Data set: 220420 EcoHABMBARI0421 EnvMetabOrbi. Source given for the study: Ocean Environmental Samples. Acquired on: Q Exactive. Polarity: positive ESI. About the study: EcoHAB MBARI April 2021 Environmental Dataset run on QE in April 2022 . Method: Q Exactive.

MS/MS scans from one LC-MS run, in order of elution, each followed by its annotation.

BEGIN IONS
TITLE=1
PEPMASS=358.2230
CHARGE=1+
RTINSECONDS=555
98.9842 4
109.1014 4
119.0857 4 C9H11+
137.0963 6 C9H13O+
151.0393 6 C8H7O3+
151.1119 5 C10H15O+
165.0913 54 C10H13O2+
179.1068 28 C11H15O2+
183.0656 16 C9H11O4+
185.0273 3
193.0862 4
207.1018 75
209.1534 6 C13H21O2+
211.0963 5 C11H15O4+
221.1178 8
225.1125 100 C12H17O4+
235.0964 4
239.1282 12 C13H19O4+
277.2176 4
291.1596 12 C17H23O4+
295.1916 7 C17H27O4+
305.2116 5
309.1701 54 C17H25O5+
323.1854 17 C18H27O5+
323.2229 4
341.2002 8
END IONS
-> Likely formula C18H28O6 ([M+NH4]+, ion C18H32NO6+).

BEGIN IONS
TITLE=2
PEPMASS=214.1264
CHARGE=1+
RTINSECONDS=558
81.0701 5 C6H9+
95.0856 13 C7H11+
100.1123 7 C6H14N+
102.0010 100 C3H4NOS+
161.1328 5
214.1261 58 precursor
END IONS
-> [M+H]+ of C11H19NOS: Octhilinone, CCCCCCCCn1sccc1=O.
Candidates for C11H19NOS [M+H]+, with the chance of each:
Octhilinone, CCCCCCCCn1sccc1=O, p=0.91
none of these, p=0.09

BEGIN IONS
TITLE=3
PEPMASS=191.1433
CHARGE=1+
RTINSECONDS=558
79.0545 1
93.0700 1
95.0857 7 C7H11+
97.0649 18 C6H9O+
105.0700 1 C8H9+
107.0857 3 C8H11+
109.0649 1 C7H9O+
119.0858 1 C9H11+
121.0649 1 C8H9O+
121.1014 5 C9H13+
131.0857 5 C10H11+
133.1013 11 C10H13+
135.0806 5 C9H11O+
135.1165 1
145.1014 1 C11H13+
147.1170 2 C11H15+
149.0963 1 C10H13O+
149.1327 1 C11H17+
158.1096 1
173.1327 6 C13H17+
191.1432 100 precursor
END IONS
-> Likely formula C13H18O ([M+H]+, ion C13H19O+).
Candidates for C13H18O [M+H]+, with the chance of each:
4a,5,6-trimethyl-3,4,5,6-tetrahydronaphthalen-2-one, CC1C=CC2=CC(=O)CCC2(C)C1C, p=0.11
4a,6,6-trimethyl-4,5-dihydro-3H-naphthalen-2-one, CC1(C)C=CC2=CC(=O)CCC2(C)C1, p=0.11
none of these, p=0.78

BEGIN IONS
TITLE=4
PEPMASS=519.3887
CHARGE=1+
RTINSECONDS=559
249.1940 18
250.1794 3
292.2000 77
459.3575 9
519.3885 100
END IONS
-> Unknown.

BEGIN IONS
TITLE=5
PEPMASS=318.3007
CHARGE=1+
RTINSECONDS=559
113.0599 100 C6H9O2+
270.2795 15 C17H36NO+
318.3008 49 precursor
END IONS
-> Tentative composition C18H40NO3+.

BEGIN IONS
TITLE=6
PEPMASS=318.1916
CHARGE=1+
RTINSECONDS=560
113.0599 100 C6H9O2+
270.2796 13
END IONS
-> The ion is C15H28NO6+.

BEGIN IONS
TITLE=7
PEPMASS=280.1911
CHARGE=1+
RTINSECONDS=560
81.0702 4
89.0600 12
93.0705 3
95.0858 5 C7H11+
107.0860 3
109.1015 5 C8H13+
119.0867 3
121.1016 5 C9H13+
133.1017 4
149.0246 4
150.0275 5
151.0969 15
219.1384 100 C14H19O2+
235.1339 5 C14H19O3+
245.2278 3
263.2377 5
END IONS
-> The ion is C16H26NO3+.

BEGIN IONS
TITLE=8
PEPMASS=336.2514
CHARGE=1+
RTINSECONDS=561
194.1154 21 C9H17NNaO2+
208.1311 19 C10H19NNaO2+
318.2191 1
319.1889 1
336.2500 100 precursor
END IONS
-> The ion is C18H35NNaO3+. Another ion of the same compound would help confirm this.

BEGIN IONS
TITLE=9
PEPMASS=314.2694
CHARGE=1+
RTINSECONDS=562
79.0545 10 C6H7+
81.0702 29 C6H9+
83.0858 20 C6H11+
93.0700 17 C7H9+
95.0857 24 C7H11+
97.1014 12 C7H13+
107.0856 29 C8H11+
109.1014 35 C8H13+
119.0856 8 C9H11+
121.1013 16 C9H13+
123.1170 46 C9H15+
125.0962 14 C8H13O+
127.1123 20 C8H15O+
133.1015 20 C10H13+
135.0806 11 C9H11O+
135.1167 31 C10H15+
151.1116 7 C10H15O+
151.1484 7 C11H19+
152.1076 8 C9H14NO+
153.0912 11 C9H13O2+
153.1277 29 C10H17O+
155.1065 17 C9H15O2+
169.1224 20 C10H17O2+
170.1180 39 C9H16NO2+
170.1542 9 C10H20NO+
172.1333 27 C9H18NO2+
173.1175 14 C9H17O3+
186.1490 26 C10H20NO2+
187.1333 47 C10H19O3+
233.2272 10 C17H29+
243.2112 13 C18H27+
261.2222 20 C18H29O+
269.2670 64
279.1989 10
279.2321 100 C18H31O2+
296.2600 45
END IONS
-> The ion is C18H36NO3+.

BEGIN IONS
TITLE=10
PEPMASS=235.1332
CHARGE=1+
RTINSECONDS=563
81.0701 4 C6H9+
91.0543 4 C7H7+
93.0701 4 C7H9+
95.0856 6 C7H11+
101.0599 8 C5H9O2+
107.0857 7 C8H11+
109.1012 5 C8H13+
119.0856 8 C9H11+
121.1011 6 C9H13+
123.0807 3 C8H11O+
133.1013 10 C10H13+
135.0807 4 C9H11O+
135.1173 5 C10H15+
147.1170 8 C11H15+
149.0957 5 C10H13O+
151.0755 6 C9H11O2+
157.1011 6 C12H13+
159.1170 9 C12H15+
161.0601 8 C10H9O2+
165.1274 4 C11H17O+
175.0589 4
175.1122 10 C12H15O+
175.1484 13
177.1276 6 C12H17O+
179.0706 61 C10H11O3+
179.1060 5 C11H15O2+
189.0960 4
189.1278 7 C13H17O+
189.1642 8
193.1230 3 C12H17O2+
193.1591 4
207.1378 4 C13H19O2+
217.1235 12 C14H17O2+
217.1592 16
218.1127 10
235.1333 100 precursor
END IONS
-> The ion is C14H19O3+.

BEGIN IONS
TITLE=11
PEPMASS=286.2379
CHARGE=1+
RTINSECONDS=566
81.0702 22 C6H9+
83.0858 18 C6H11+
85.0650 4 C5H9O+
91.0541 5 C7H7+
93.0701 9 C7H9+
95.0857 57 C7H11+
97.0648 7 C6H9O+
97.1013 21 C7H13+
99.0807 4
105.0700 5 C8H9+
107.0856 5 C8H11+
109.1013 45 C8H13+
111.0806 9 C7H11O+
111.1170 4
119.0857 15 C9H11+
121.1017 6 C9H13+
123.0805 4 C8H11O+
123.1170 4 C9H15+
129.0910 4 C7H13O2+
133.1014 18 C10H13+
135.1168 7 C10H15+
137.0963 7 C9H13O+
147.1169 12 C11H15+
149.1331 6 C11H17+
151.1117 4
151.1486 10 C11H19+
175.1483 81 C13H19+
193.1589 46 C13H21O+
210.1853 22 C13H24NO+
211.1692 22 C13H23O2+
228.1962 100 C13H26NO2+
229.1796 7 C13H25O3+
250.1887 11
251.2016 4 C16H27O2+
254.0717 4
269.0949 41
END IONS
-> The ion is C16H32NO3+.

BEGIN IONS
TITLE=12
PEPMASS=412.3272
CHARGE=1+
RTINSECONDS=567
87.0443 4
89.0599 100 C4H9O2+
117.0908 3
133.0861 52 C6H13O3+
157.1588 3
177.1123 14 C8H17O4+
195.1229 4
201.1853 9 C12H25O2+
245.2116 5
283.1759 11 C12H27O7+
311.2951 3
395.3006 29 C20H43O7+
END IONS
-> Likely formula C20H42O7 ([M+NH4]+, ion C20H46NO7+). Class: Organooxygen compounds.
Candidates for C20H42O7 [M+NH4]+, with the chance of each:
CCCCCCCCOCCOCCOCCOCCOCCOCCO, p=0.38
CCCCC(CC)COCCOCCOCCOCCOCCOCCO, p=0.04
none of these, p=0.58

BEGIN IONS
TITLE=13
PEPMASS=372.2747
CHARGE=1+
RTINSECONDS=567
81.0701 15 C6H9+
83.0494 28 C5H7O+
83.0857 9 C6H11+
85.0649 12 C5H9O+
93.0700 6 C7H9+
95.0493 40 C6H7O+
95.0858 19 C7H11+
97.0650 8 C6H9O+
97.1012 6 C7H13+
101.0599 11 C5H9O2+
107.0855 7 C8H11+
109.1011 15 C8H13+
113.0598 19 C6H9O2+
114.0917 7 C6H12NO+
119.0852 5 C9H11+
121.1012 14 C9H13+
123.1171 5 C9H15+
133.1013 8 C10H13+
145.0861 13 C7H13O3+
175.1481 6 C13H19+
177.1638 19 C13H21+
195.1750 22 C13H23O+
210.1856 41 C13H24NO+
212.2011 100 C13H26NO+
226.1801 5 C13H24NO2+
230.2116 12 C13H28NO2+
256.2284 21 C15H30NO2+
268.2645 22 C17H34NO+
269.2672 80
278.2120 11 C17H28NO2+
291.2324 8 C19H31O2+
301.2174 8 C20H29O2+
319.2278 23 C20H31O3+
336.2516 16
337.2386 6 C20H33O4+
372.2736 48 precursor
END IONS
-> The ion is C20H38NO5+.

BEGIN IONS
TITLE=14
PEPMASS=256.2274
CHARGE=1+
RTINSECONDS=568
79.0545 11 C6H7+
81.0702 77 C6H9+
83.0858 53 C6H11+
89.0598 10
91.0544 8 C7H7+
93.0699 16 C7H9+
95.0857 100 C7H11+
97.1013 70 C7H13+
99.0807 10 C6H11O+
105.0698 6 C8H9+
107.0857 20 C8H11+
109.1014 58 C8H13+
111.0804 6 C7H11O+
111.1170 29 C8H15+
119.0858 17 C9H11+
121.1014 46 C9H13+
123.0808 8 C8H11O+
123.1169 27 C9H15+
125.0964 13 C8H13O+
133.0860 10
133.1013 26 C10H13+
135.1170 13 C10H15+
137.0964 10 C9H13O+
137.1329 15 C10H17+
139.1119 22 C9H15O+
147.1169 30
151.1117 11
161.1330 15 C12H17+
165.1277 14
175.1490 6 C13H19+
179.1796 9 C13H23+
203.1798 70 C15H23+
221.1904 39 C15H25O+
239.1493 10
239.2010 10 C15H27O2+
256.2279 32 precursor
END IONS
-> The ion is C15H30NO2+.

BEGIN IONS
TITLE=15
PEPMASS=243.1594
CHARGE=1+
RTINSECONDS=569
95.0857 37 C7H11+
97.1013 20 C7H13+
123.0806 36 C8H11O+
141.0911 30 C8H13O2+
151.0756 16
169.0862 100 C9H13O3+
243.1581 5 precursor
END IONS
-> Likely formula C13H22O4 ([M+H]+, ion C13H23O4+).

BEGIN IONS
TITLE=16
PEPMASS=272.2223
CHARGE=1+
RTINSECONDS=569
81.0702 9 C6H9+
83.0858 5 C6H11+
93.0701 4 C7H9+
95.0857 15 C7H11+
97.0650 3
97.1014 7 C7H13+
107.0858 7 C8H11+
109.1013 7 C8H13+
111.0805 3
121.1013 12 C9H13+
135.1168 9 C10H15+
138.1279 6 C9H16N+
149.1329 3
153.1274 4
163.1483 5 C12H19+
177.1640 14 C13H21+
187.1483 5 C14H19+
194.1906 20 C13H24N+
195.1744 10 C13H23O+
199.1691 4
212.2009 4
219.1742 4
222.1852 11 C14H24NO+
237.1854 12 C15H25O2+
240.1961 100 C14H26NO2+
254.2480 4
255.1962 8 C15H27O3+
272.2233 4 precursor
END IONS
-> The ion is C15H30NO3+.

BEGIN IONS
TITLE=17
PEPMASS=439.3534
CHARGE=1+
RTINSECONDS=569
81.0701 3
95.0856 3
195.1857 4
196.1698 58 C12H22NO+
209.2014 6 C13H25N2+
210.1855 100 C13H24NO+
212.1646 5 C12H22NO2+
213.1964 17 C12H25N2O+
226.1807 3
227.2121 23 C13H27N2O+
403.3326 9 C25H43N2O2+
404.3165 6 C25H42NO3+
421.3427 10 C25H45N2O3+
422.3269 5 C25H44NO4+
439.3538 9 precursor
END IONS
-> The ion is C25H47N2O4+.

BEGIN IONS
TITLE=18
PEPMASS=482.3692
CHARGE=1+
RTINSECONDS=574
81.0702 13 C6H9+
97.0650 10 C6H9O+
99.0806 31 C6H11O+
101.0962 9 C6H13O+
115.0755 43 C6H11O2+
117.0911 17 C6H13O2+
133.0863 3
157.1226 100 C9H17O2+
175.1331 9 C9H19O3+
215.1642 9 C12H23O3+
233.1750 3
239.1493 3
465.3419 7 C24H49O8+
END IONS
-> Likely formula C24H48O8 ([M+NH4]+, ion C24H52NO8+).
Candidates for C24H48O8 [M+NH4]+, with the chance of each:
C=CCOCC(C)OCC(C)OCC(C)OCC(C)OCC(C)OCC(C)OCC(C)O (in silico), p=0.16
1,5,9,13,17,21,25,29-octaoxacyclodotriacontane, C1COCCCOCCCOCCCOCCCOCCCOCCCOCCCOC1, p=0.05
CCC(C)(C)C(=O)OCCCOCCCOCCCOCCCOCCCOCCCO, p=0.05
none of these, p=0.74
